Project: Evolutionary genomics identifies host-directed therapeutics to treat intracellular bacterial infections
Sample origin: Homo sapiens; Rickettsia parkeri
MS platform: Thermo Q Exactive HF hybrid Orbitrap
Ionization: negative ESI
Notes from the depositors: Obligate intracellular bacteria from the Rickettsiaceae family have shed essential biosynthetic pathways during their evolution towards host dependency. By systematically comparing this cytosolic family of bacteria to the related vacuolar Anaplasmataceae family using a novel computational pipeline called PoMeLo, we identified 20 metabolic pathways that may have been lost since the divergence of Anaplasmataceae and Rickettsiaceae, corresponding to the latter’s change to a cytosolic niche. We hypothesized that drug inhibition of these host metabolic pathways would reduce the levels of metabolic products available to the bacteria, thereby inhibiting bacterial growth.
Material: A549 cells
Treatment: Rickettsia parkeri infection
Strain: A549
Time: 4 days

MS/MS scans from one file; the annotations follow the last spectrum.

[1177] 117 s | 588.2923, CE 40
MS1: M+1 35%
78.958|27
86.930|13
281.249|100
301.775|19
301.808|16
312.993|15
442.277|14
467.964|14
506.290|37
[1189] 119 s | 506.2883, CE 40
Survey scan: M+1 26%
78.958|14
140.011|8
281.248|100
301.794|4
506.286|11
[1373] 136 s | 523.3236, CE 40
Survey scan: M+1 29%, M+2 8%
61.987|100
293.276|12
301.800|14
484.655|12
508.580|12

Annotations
1177 (588.2923): Unknown.
1189 (506.2883): Ion C24H45NO8P-, likely [M-H]- of C24H46NO8P; structure open.
Ranked candidates for C24H46NO8P [M-H]-: CCCCCCCCC=CCCCCCCCC(=O)OCC(COP(=O)(O)OCCN)OC=O (in silico) (6%); CCCCCCCCC=CCCCCCCCC(=O)OC(COC=O)COP(=O)(O)OCCN (in silico) (4%); none of these (90%)
1373 (523.3236): Not annotated.
